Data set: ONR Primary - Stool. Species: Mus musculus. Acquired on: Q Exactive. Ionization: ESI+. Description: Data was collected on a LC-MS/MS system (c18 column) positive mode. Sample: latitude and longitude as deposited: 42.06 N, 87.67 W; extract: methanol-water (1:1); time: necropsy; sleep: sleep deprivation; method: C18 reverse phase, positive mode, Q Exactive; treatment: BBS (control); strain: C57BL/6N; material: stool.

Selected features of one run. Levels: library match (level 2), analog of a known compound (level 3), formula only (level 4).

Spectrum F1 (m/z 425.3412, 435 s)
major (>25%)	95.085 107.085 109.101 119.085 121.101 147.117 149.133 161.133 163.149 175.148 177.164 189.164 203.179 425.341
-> Composition C29H45O2+; not identified further.
Peak formulas, by exact mass: m/z 425.341 C29H45O2+ (precursor); m/z 203.179 C15H23+; m/z 189.164 C14H21+; m/z 177.164 C13H21+; m/z 175.148 C13H19+; m/z 163.149 C12H19+; m/z 161.133 C12H17+; m/z 149.133 C11H17+; m/z 147.117 C11H15+; m/z 121.101 C9H13+; m/z 119.085 C9H11+; m/z 109.101 C8H13+; m/z 107.085 C8H11+; m/z 95.085 C7H11+

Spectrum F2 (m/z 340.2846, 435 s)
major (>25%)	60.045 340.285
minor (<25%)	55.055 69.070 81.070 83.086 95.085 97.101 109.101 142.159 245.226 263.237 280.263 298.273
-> C20H38NO3+; most likely C20H37NO3 as [M+H]+. No structure assigned.
Peak formulas, by exact mass: m/z 340.285 C20H38NO3+ (precursor); m/z 298.273 C18H36NO2+ (C2H2O lost); m/z 280.263 C18H34NO+ (C2H4O2 lost); m/z 263.237 C18H31O+ (C2H7NO2 lost); m/z 245.226 C18H29+ (C2H9NO3 lost); m/z 142.159 C9H20N+; m/z 109.101 C8H13+; m/z 97.101 C7H13+; m/z 95.085 C7H11+; m/z 83.086 C6H11+; m/z 81.070 C6H9+; m/z 69.070 C5H9+; m/z 60.045 C2H6NO+; m/z 55.055 C4H7+

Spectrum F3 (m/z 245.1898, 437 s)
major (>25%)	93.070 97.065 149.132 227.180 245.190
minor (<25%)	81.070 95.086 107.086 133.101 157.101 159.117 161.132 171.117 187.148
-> Composition C17H25O+; not identified further.
Peak formulas, by exact mass: m/z 245.190 C17H25O+ (precursor); m/z 227.180 C17H23+ (H2O lost); m/z 187.148 C14H19+ (C3H6O lost); m/z 171.117 C13H15+ (C4H10O lost); m/z 161.132 C12H17+ (C5H8O lost); m/z 159.117 C12H15+ (C5H10O lost); m/z 157.101 C12H13+ (C5H12O lost); m/z 149.132 C11H17+ (C6H8O lost); m/z 133.101 C10H13+; m/z 107.086 C8H11+; m/z 97.065 C6H9O+; m/z 95.086 C7H11+; m/z 93.070 C7H9+; m/z 81.070 C6H9+

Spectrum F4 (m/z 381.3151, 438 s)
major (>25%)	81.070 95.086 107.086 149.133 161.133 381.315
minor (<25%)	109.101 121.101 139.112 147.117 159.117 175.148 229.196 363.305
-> Composition C27H41O+; not identified further.
Peak formulas, by exact mass: m/z 381.315 C27H41O+ (precursor); m/z 363.305 C27H39+ (H2O lost); m/z 229.196 C17H25+; m/z 175.148 C13H19+; m/z 161.133 C12H17+; m/z 159.117 C12H15+; m/z 149.133 C11H17+; m/z 147.117 C11H15+; m/z 139.112 C9H15O+; m/z 121.101 C9H13+; m/z 109.101 C8H13+; m/z 107.086 C8H11+; m/z 95.086 C7H11+; m/z 81.070 C6H9+

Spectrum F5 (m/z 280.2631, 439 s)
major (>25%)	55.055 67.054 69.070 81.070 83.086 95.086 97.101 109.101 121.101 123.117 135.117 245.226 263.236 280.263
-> Composition C18H34NO+; not identified further. May be an in-source fragment of F2.
Peak formulas, by exact mass: m/z 280.263 C18H34NO+ (precursor); m/z 263.236 C18H31O+ (NH3 lost); m/z 245.226 C18H29+ (H2O + NH3 lost); m/z 135.117 C10H15+; m/z 123.117 C9H15+; m/z 121.101 C9H13+; m/z 109.101 C8H13+; m/z 97.101 C7H13+; m/z 95.086 C7H11+; m/z 83.086 C6H11+; m/z 81.070 C6H9+; m/z 69.070 C5H9+; m/z 67.054 C5H7+; m/z 55.055 C4H7+

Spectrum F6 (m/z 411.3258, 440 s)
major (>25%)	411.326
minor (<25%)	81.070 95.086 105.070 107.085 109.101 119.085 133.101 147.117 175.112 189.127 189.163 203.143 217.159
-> Composition C28H43O2+; not identified further.
Peak formulas, by exact mass: m/z 411.326 C28H43O2+ (precursor); m/z 217.159 C15H21O+; m/z 203.143 C14H19O+; m/z 189.127 C13H17O+; m/z 175.112 C12H15O+; m/z 147.117 C11H15+; m/z 133.101 C10H13+; m/z 119.085 C9H11+; m/z 109.101 C8H13+; m/z 107.085 C8H11+; m/z 105.070 C8H9+; m/z 95.086 C7H11+; m/z 81.070 C6H9+

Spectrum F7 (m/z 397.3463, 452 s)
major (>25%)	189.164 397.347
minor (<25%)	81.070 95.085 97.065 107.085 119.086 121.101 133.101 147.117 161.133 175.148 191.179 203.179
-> Composition C28H45O+; not identified further.
Peak formulas, by exact mass: m/z 397.347 C28H45O+ (precursor); m/z 203.179 C15H23+; m/z 191.179 C14H23+; m/z 189.164 C14H21+; m/z 175.148 C13H19+; m/z 161.133 C12H17+; m/z 147.117 C11H15+; m/z 133.101 C10H13+; m/z 121.101 C9H13+; m/z 119.086 C9H11+; m/z 107.085 C8H11+; m/z 97.065 C6H9O+; m/z 95.085 C7H11+; m/z 81.070 C6H9+

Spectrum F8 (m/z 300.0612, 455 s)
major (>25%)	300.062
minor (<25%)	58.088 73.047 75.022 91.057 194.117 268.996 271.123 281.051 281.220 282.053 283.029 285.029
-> No confident match or formula.

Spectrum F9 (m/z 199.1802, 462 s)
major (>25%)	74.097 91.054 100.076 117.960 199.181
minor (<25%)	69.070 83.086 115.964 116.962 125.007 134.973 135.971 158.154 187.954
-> C11H23N2O+; most likely C11H22N2O as [M+H]+. No structure assigned.
Structure candidates for C11H22N2O [M+H]+, most likely first: 3-cyclohexyl-1,1-diethylurea, CCN(CC)C(=O)NC1CCCCC1, p=0.38; not listed, p=0.62
Peak formulas, by exact mass: m/z 199.181 C11H23N2O+ (precursor); m/z 158.154 C9H20NO+ (C2H3N lost); m/z 100.076 C5H10NO+ (C6H13N lost); m/z 91.054 C7H7+; m/z 83.086 C6H11+; m/z 74.097 C4H12N+; m/z 69.070 C5H9+

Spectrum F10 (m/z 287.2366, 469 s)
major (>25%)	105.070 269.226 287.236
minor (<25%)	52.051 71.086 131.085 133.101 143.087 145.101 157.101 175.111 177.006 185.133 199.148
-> Composition C20H31O+; not identified further.
Peak formulas, by exact mass: m/z 287.236 C20H31O+ (precursor); m/z 269.226 C20H29+ (H2O lost); m/z 199.148 C15H19+ (C5H12O lost); m/z 185.133 C14H17+; m/z 175.111 C12H15O+; m/z 157.101 C12H13+; m/z 145.101 C11H13+; m/z 133.101 C10H13+; m/z 131.085 C10H11+; m/z 105.070 C8H9+; m/z 71.086 C5H11+

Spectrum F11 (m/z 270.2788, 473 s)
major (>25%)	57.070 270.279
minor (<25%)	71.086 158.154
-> C17H36NO+; most likely C17H35NO as [M+H]+. No structure assigned.
Structure candidates for C17H35NO [M+H]+, most likely first: N,N-bis(2-ethylhexyl)formamide, CCCCC(CC)CN(C=O)CC(CC)CCCC, p=0.28; N,N-dioctylformamide, CCCCCCCCN(C=O)CCCCCCCC, p=0.06; N-octylnonanamide, CCCCCCCCNC(=O)CCCCCCCC, p=0.04; not listed, p=0.62
Peak formulas, by exact mass: m/z 270.279 C17H36NO+ (precursor); m/z 158.154 C9H20NO+; m/z 71.086 C5H11+; m/z 57.070 C4H9+

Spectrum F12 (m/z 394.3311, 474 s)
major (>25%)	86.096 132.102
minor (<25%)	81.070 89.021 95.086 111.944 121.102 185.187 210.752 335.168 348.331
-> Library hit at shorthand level: FA 18:2 amide of leucine | C24H43NO3 | [M+H]+.
Peak formulas, by exact mass: m/z 132.102 C6H14NO2+; m/z 95.086 C7H11+; m/z 86.096 C5H12N+; m/z 81.070 C6H9+
